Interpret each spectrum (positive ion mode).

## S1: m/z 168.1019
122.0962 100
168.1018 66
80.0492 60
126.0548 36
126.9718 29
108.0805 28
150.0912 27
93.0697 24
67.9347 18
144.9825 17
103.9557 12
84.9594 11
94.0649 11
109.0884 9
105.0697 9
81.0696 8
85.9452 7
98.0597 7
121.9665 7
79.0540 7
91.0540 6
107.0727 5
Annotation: Ion formula C9H14NO2+; adduct and structure open. Possibly formed in the source. (p = 1.00). Elutes at 1.8 min.
Annotated peaks: m/z 168.1018 precursor; m/z 150.0912 C9H12NO+ (H2O lost); m/z 126.0548 C6H8NO2+ (C3H6 lost); m/z 122.0962 C8H12N+ (CH2O2 lost); m/z 108.0805 C7H10N+ (C2H4O2 lost); m/z 105.0697 C8H9+ (CH5NO2 lost); m/z 98.0597 C5H8NO+ (C4H6O lost); m/z 94.0649 C6H8N+ (C3H6O2 lost); m/z 93.0697 C7H9+ (C2H5NO2 lost); m/z 91.0540 C7H7+ (C2H7NO2 lost); m/z 81.0696 C6H9+ (C3H5NO2 lost); m/z 80.0492 C5H6N+ (C4H8O2 lost); m/z 79.0540 C6H7+ (C3H7NO2 lost)

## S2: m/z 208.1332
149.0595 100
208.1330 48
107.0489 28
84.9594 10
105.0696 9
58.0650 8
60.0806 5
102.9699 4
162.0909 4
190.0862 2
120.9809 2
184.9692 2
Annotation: Ion formula C12H18NO2+; adduct and structure open. (p = 1.00). Elutes at 1.6 min.
Annotated peaks: m/z 208.1330 precursor; m/z 149.0595 C9H9O2+ (C3H9N lost); m/z 107.0489 C7H7O+; m/z 105.0696 C8H9+; m/z 60.0806 C3H10N+; m/z 58.0650 C3H8N+

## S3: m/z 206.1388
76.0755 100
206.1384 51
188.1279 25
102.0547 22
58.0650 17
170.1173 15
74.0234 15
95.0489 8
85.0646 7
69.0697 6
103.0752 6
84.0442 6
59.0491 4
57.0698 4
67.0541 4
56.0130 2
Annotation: C9H19NO4, seen as [M+H]+. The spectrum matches Dexpanthenol, CC(C)(CO)C(O)C(=O)NCCCO (MSI level 2). No standard was run, so an isomer is possible. (Lipids and lipid-like molecules > Fatty Acyls). Elutes at 1.9 min.
Annotated peaks: m/z 206.1384 precursor; m/z 188.1279 C9H18NO3+ (H2O lost); m/z 170.1173 C9H16NO2+ (2 H2O lost); m/z 103.0752 C5H11O2+ from *C(O)C(C)(C)CO; m/z 102.0547 C4H8NO2+ from *C(=O)NCCCO; m/z 95.0489 C6H7O+; m/z 85.0646 C5H9O+; m/z 84.0442 C4H6NO+; m/z 76.0755 C3H10NO+; m/z 74.0234 C2H4NO2+; m/z 69.0697 C5H9+; m/z 67.0541 C5H7+; m/z 59.0491 C3H7O+; m/z 58.0650 C3H8N+; m/z 57.0698 C4H9+; m/z 56.0130 C2H2NO+

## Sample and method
MS platform: Orbitrap Fusion Lumos
This injection: run type: blank; method: positive mode, MS2, Orbitrap Fusion Lumos
Data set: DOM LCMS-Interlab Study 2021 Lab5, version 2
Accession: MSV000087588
